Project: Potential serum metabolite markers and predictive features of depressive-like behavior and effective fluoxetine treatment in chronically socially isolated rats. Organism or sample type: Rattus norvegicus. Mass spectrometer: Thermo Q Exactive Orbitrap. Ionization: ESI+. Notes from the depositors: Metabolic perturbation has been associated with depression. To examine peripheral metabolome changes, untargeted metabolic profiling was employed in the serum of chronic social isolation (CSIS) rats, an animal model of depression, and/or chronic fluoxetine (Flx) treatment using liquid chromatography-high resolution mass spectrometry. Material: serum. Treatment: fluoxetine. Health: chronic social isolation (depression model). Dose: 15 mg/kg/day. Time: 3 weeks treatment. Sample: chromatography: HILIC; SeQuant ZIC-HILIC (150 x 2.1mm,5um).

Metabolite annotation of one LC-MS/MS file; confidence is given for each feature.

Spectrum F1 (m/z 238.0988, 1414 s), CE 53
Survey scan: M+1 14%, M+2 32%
238.0999(165) C13H17ClNO+ precursor
220.0893(67)
207.0578(54)
179.0627(72)
163.0313(51) C10H8Cl+ (loss of C3H9NO)
129.0702(67) C10H9+ (loss of C3H8ClNO)
128.0624(115) C10H8+•
125.0157(999) C7H6Cl+ chlorobenzyl
116.0625(81)
115.0546(83) C9H7+ (loss of C4H10ClNO)
99.0000(44) C5H4Cl+ (loss of C8H13NO)
89.0388(115) C7H5+ (loss of C6H12ClNO)
ID: Ketamine, C13H16ClNO, [M+H]+, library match (level 2). SMILES CNC1(c2ccccc2Cl)CCCCC1=O

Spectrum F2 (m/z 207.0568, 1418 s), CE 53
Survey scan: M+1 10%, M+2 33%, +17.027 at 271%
207.0579(223) C12H12ClO+ precursor
179.0625(83) C11H12Cl+ (loss of CO)
165.0105(115) C9H6ClO+ (loss of C3H6)
163.8208(40)
163.0304(46)
141.0104(55) C7H6ClO+ (loss of C5H6)
129.0704(92) C10H9+ (loss of C2H3ClO)
128.0624(95)
125.0156(999) C7H6Cl+ (loss of C5H6O)
116.0626(104) C9H8+•
115.0547(122) C9H7+ (loss of C3H5ClO)
102.0464(53)
99.0003(49) C5H4Cl+ (loss of C7H8O)
95.0495(116) C6H7O+ (loss of C6H5Cl)
90.0467(50)
89.0389(91) C7H5+ (loss of C5H7ClO)
67.0546(78) C5H7+ (loss of C7H5ClO)
ID: Composition C12H12ClO+; not identified further. Estimated probability 0.99.

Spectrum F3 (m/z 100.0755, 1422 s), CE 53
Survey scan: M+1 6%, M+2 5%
70.0372(207)
61.0401(223)
61.0291(205)
60.0449(999) C2H6NO+ (loss of C3H4)
59.0327(269)
58.0291(333) C2H4NO+ (loss of C3H6)
ID: Composition C5H10NO+; not identified further. Estimated probability 1.00.

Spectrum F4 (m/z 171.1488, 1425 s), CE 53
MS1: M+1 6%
171.1495(549) C9H19N2O+ precursor
89.0713(344) C3H9N2O+ (loss of C6H10)
72.0446(999) C3H6NO+ (loss of C6H13N)
55.0547(480) C4H7+ (loss of C5H12N2O)
ID: C9H19N2O+; most likely C9H18N2O as [M+H]+. No structure assigned. Estimated probability 0.98.
Chance of each structure for C9H18N2O [M+H]+: 0.33 3-Cyclohexyl-1,1-dimethylurea, CN(C)C(=O)NC1CCCCC1; 0.05 N,N,4,4,6-pentamethyl-5,6-dihydro-1,3-oxazin-2-amine, CC1CC(C)(C)N=C(N(C)C)O1; 0.62 other

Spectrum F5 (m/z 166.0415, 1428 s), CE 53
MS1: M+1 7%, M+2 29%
125.0157(999) C7H6Cl+ (loss of C2H3N)
120.0815(67)
99.0000(164) C5H4Cl+ (loss of C4H5N)
90.0466(82)
89.0389(299) C7H5+ (loss of C2H4ClN)
ID: Composition C9H9ClN+; not identified further. Likely class: Benzene and substituted derivatives. Estimated probability 0.99.

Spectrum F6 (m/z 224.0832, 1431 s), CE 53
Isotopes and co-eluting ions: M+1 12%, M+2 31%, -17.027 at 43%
224.0847(105) C12H15ClNO+ precursor
207.0574(182) C12H12ClO+ (loss of NH3)
179.0625(80) C11H12Cl+ (loss of CH3NO)
165.0106(50) C9H6ClO+ (loss of C3H9N)
163.0316(59) C10H8Cl+ (loss of C2H7NO)
159.9699(92)
154.0780(40)
153.0702(57)
131.9745(141)
129.0701(55) C10H9+ (loss of C2H6ClNO)
128.0623(80)
125.0157(999) C7H6Cl+ (loss of C5H9NO)
116.0617(109) C9H8+•
115.0547(110) C9H7+ (loss of C3H8ClNO)
113.9640(180)
98.9998(53) C5H4Cl+ (loss of C7H11NO)
90.9479(79)
89.0387(68) C7H5+ (loss of C5H10ClNO)
72.9374(339)
56.9427(367)
55.9349(51)
ID: Composition C12H15ClNO+; not identified further. Likely class: Benzene and substituted derivatives. Estimated probability 1.00.

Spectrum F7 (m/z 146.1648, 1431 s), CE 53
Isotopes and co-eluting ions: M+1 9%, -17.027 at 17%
123.9644(98)
112.1124(151)
87.0444(54)
84.0810(206)
72.0810(999) C4H10N+ (piece *CCCCN)
64.9276(186)
62.9294(89)
58.0655(109) C3H8N+ (loss of C4H12N2)
ID: spermidine, C7H19N3, [M+H]+, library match (level 2). SMILES NCCCCNCCCN

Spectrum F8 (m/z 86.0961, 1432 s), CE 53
86.0969(999) C5H12N+ precursor
71.0733(523)
58.0655(199) C3H8N+ (loss of C2H4)
56.0499(264) C3H6N+ (loss of C2H6)
ID: Composition C5H12N+; not identified further. Estimated probability 1.00.

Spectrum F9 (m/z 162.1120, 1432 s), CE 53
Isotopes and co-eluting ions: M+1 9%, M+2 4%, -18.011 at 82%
162.1131(999) C7H16NO3+ precursor
103.1362(331)
103.0395(450) C4H7O3+ (loss of C3H9N)
102.0919(346) C5H12NO+ (loss of C2H4O2)
ID: Composition C7H16NO3+; not identified further. Estimated probability 1.00.

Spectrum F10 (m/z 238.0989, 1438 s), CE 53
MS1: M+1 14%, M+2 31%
238.0999(211) C13H17ClNO+ precursor
220.0894(73)
207.0577(53)
179.0626(68)
163.0313(61) C10H8Cl+ (loss of C3H9NO)
129.0702(82) C10H9+ (loss of C3H8ClNO)
128.0624(115) C10H8+•
125.0157(999) C7H6Cl+ chlorobenzyl
116.0624(75)
115.0546(80) C9H7+ (loss of C4H10ClNO)
98.9999(46) C5H4Cl+ (loss of C8H13NO)
89.0388(107) C7H5+ (loss of C6H12ClNO)
ID: [M+H]+ of Ketamine (C13H16ClNO); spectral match. CNC1(c2ccccc2Cl)CCCCC1=O

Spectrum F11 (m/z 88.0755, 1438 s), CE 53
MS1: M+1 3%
88.0760(999) C4H10NO+ precursor
71.0131(260)
70.0654(339) C4H8N+ (loss of H2O)
ID: C4H10NO+; most likely C4H9NO as [M+H]+. No structure assigned. Estimated probability 0.93.
Chance of each structure for C4H9NO [M+H]+: 0.17 2-(1-Aziridinyl)ethanol, OCCN1CC1; 0.06 pyrrolidin-3-ol, OC1CCNC1; 0.06 Morpholine, C1COCCN1; 0.04 3-aminobutan-2-one, CC(=O)C(C)N; 0.67 other

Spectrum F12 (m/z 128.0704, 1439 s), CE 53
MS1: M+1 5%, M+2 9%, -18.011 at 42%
128.0711(587) C6H10NO2+ precursor
82.0653(999) C5H8N+ (loss of CH2O2)
62.9477(177)
55.0548(297) C4H7+ (loss of C2H3NO2)
ID: Composition C6H10NO2+; not identified further. Estimated probability 0.98.
Chance of each structure for C6H9NO2 [M+H]+: 0.24 2,3,4,5-tetrahydropyridine-2-carboxylic acid, O=C(O)C1CCCC=N1; 0.11 4-Methylene-proline, C=C1CNC(C(=O)O)C1; 0.05 [(2R)-4-methylidenepyrrolidin-2-yl] formate, C=C1CNC(OC=O)C1; 0.04 Baikiain, O=C(O)C1CC=CCN1; 0.56 other

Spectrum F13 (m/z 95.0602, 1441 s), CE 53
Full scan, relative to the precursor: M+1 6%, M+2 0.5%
95.0604(61) C5H7N2+ precursor
54.0343(999) C3H4N+ (loss of C2H3N)
ID: Composition C5H7N2+; not identified further. Estimated probability 0.97.

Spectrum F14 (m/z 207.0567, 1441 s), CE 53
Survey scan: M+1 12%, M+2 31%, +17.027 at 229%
207.0580(275) C12H12ClO+ precursor
179.0639(91)
166.8520(52)
165.0113(114) C9H6ClO+ (loss of C3H6)
163.0303(57)
153.0703(89) C12H9+ (loss of H3ClO)
152.0614(62)
141.0107(83) C7H6ClO+ (loss of C5H6)
138.9950(94) C7H4ClO+ (loss of C5H8)
129.0705(122) C10H9+ (loss of C2H3ClO)
128.0628(133) C10H8+•
125.0157(999) C7H6Cl+ (loss of C5H6O)
116.0632(67)
115.0547(160) C9H7+ (loss of C3H5ClO)
102.0467(93)
98.9999(86) C5H4Cl+ (loss of C7H8O)
95.0497(90) C6H7O+ (loss of C6H5Cl)
89.0389(108) C7H5+ (loss of C5H7ClO)
67.0546(74) C5H7+ (loss of C7H5ClO)
ID: Composition C12H12ClO+; not identified further. Estimated probability 0.99.

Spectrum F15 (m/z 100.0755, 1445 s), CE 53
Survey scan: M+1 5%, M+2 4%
91.9406(281)
61.0400(415)
60.0560(324)
60.0448(999) C2H6NO+ (loss of C3H4)
59.0325(480)
58.0292(751) C2H4NO+ (loss of C3H6)
ID: Composition C5H10NO+; not identified further. Estimated probability 1.00.

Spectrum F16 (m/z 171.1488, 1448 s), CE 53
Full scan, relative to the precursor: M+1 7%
171.1499(356) C9H19N2O+ precursor
89.0711(292) C3H9N2O+ (loss of C6H10)
72.0446(999) C3H6NO+ (loss of C6H13N)
55.0547(441) C4H7+ (loss of C5H12N2O)
ID: C9H19N2O+; most likely C9H18N2O as [M+H]+. No structure assigned. Estimated probability 0.98.
Chance of each structure for C9H18N2O [M+H]+: 0.33 3-Cyclohexyl-1,1-dimethylurea, CN(C)C(=O)NC1CCCCC1; 0.05 N,N,4,4,6-pentamethyl-5,6-dihydro-1,3-oxazin-2-amine, CC1CC(C)(C)N=C(N(C)C)O1; 0.62 other

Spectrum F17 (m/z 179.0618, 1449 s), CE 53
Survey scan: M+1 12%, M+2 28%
179.0640(195) C11H12Cl+ precursor
165.8970(61)
136.0224(83)
129.0698(89) C10H9+ (loss of CH3Cl)
125.0156(999) C7H6Cl+ (loss of C4H6)
98.9999(107) C5H4Cl+ (loss of C6H8)
90.0465(93)
89.0390(227) C7H5+ (loss of C4H7Cl)
70.8824(48)
55.9349(118)
ID: Composition C11H12Cl+; not identified further. Likely class: Benzene and substituted derivatives. Estimated probability 0.99.

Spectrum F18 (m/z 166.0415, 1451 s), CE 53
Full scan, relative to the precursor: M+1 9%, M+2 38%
125.0157(999) C7H6Cl+ (loss of C2H3N)
120.0816(77)
99.0000(167) C5H4Cl+ (loss of C4H5N)
90.0466(132) C7H6+•
89.0388(337) C7H5+ (loss of C2H4ClN)
63.0235(50) C5H3+ (loss of C4H6ClN)
ID: Composition C9H9ClN+; not identified further. Estimated probability 0.99.

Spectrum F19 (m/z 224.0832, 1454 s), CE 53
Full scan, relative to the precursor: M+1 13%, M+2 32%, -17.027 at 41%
224.0841(105) C12H15ClNO+ precursor
207.0576(205) C12H12ClO+ (loss of NH3)
179.0629(92) C11H12Cl+ (loss of CH3NO)
159.9697(90)
154.9910(43)
153.0708(63)
131.9745(127)
129.0706(51) C10H9+ (loss of C2H6ClNO)
128.0623(108) C10H8+•
125.0157(999) C7H6Cl+ (loss of C5H9NO)
116.0625(80)
115.0544(100) C9H7+ (loss of C3H8ClNO)
113.9640(210)
90.9479(112)
89.0389(89) C7H5+ (loss of C5H10ClNO)
72.9374(328)
56.9427(366)
ID: Composition C12H15ClNO+; not identified further. Estimated probability 1.00.

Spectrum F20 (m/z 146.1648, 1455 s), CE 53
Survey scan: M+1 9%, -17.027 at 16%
123.9641(226)
112.1124(219)
91.9502(145)
84.0809(261)
72.0810(999) C4H10N+ (piece *CCCCN)
70.0154(110)
64.9276(603)
62.9295(196)
58.0658(145) C3H8N+ (loss of C4H12N2)
ID: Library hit: spermidine; C7H19N3; [M+H]+; C(CCN)NCCCCN.

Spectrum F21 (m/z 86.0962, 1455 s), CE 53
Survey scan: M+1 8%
86.0966(999) C5H12N+ precursor
71.0733(500)
69.0700(188) C5H9+ (loss of NH3)
58.0656(195) C3H8N+ (loss of C2H4)
57.9988(97)
56.0500(140) C3H6N+ (loss of C2H6)
ID: Composition C5H12N+; not identified further. Estimated probability 1.00.

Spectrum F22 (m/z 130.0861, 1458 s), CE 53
88.0400(243) C3H6NO2+ (loss of C3H6)
84.0809(999) C5H10N+ (loss of CH2O2)
80.0780(178)
78.8840(237)
74.0968(449) C4H12N+ (loss of C2O2)
70.0655(443) C4H8N+ (loss of C2H4O2)
57.0703(774) C4H9+ (loss of C2H3NO2)
ID: C6H12NO2+; most likely C6H11NO2 as [M+H]+. No structure assigned. Estimated probability 0.91.
Chance of each structure for C6H11NO2 [M+H]+: 0.04 2-iminohexanoic acid, CCCCC(=N)C(=O)O; 0.04 2-imino-3-methylpentanoic acid, CCC(C)C(=N)C(=O)O; 0.03 Pipecolic acid, O=C(O)C1CCCCN1; 0.89 other

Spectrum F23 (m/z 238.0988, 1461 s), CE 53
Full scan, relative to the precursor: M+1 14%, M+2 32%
238.1000(241) C13H17ClNO+ precursor
220.0895(81)
207.0577(64)
179.0627(81)
163.0315(62) C10H8Cl+ (loss of C3H9NO)
129.0702(67) C10H9+ (loss of C3H8ClNO)
128.0625(106) C10H8+•
125.0157(999) C7H6Cl+ chlorobenzyl
116.0624(75)
115.0546(78) C9H7+ (loss of C4H10ClNO)
98.9998(45) C5H4Cl+ (loss of C8H13NO)
89.0388(99) C7H5+ (loss of C6H12ClNO)
ID: Ketamine, C13H16ClNO, [M+H]+, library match (level 2). SMILES CNC1(c2ccccc2Cl)CCCCC1=O

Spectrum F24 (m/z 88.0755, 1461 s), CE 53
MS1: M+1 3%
88.0760(999) C4H10NO+ precursor
71.0131(291)
70.0655(342) C4H8N+ (loss of H2O)
70.0289(22)
ID: C4H10NO+; most likely C4H9NO as [M+H]+. No structure assigned. Estimated probability 0.93.
Chance of each structure for C4H9NO [M+H]+: 0.17 2-(1-Aziridinyl)ethanol, OCCN1CC1; 0.06 pyrrolidin-3-ol, OC1CCNC1; 0.06 Morpholine, C1COCCN1; 0.04 3-aminobutan-2-one, CC(=O)C(C)N; 0.67 other

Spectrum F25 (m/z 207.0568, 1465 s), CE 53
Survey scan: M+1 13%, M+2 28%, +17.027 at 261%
207.0577(196) C12H12ClO+ precursor
179.0635(108) C11H12Cl+ (loss of CO)
165.0109(82) C9H6ClO+ (loss of C3H6)
163.0322(47) C10H8Cl+ (loss of C2H4O)
153.0706(91) C12H9+ (loss of H3ClO)
152.0626(46)
129.0701(59) C10H9+ (loss of C2H3ClO)
128.0623(102) C10H8+•
125.0157(999) C7H6Cl+ (loss of C5H6O)
116.0624(137) C9H8+•
115.0546(121) C9H7+ (loss of C3H5ClO)
102.0467(74)
95.0497(78) C6H7O+ (loss of C6H5Cl)
89.0387(111) C7H5+ (loss of C5H7ClO)
67.0548(46) C5H7+ (loss of C7H5ClO)
65.9259(112)
ID: Composition C12H12ClO+; not identified further. Estimated probability 0.99.
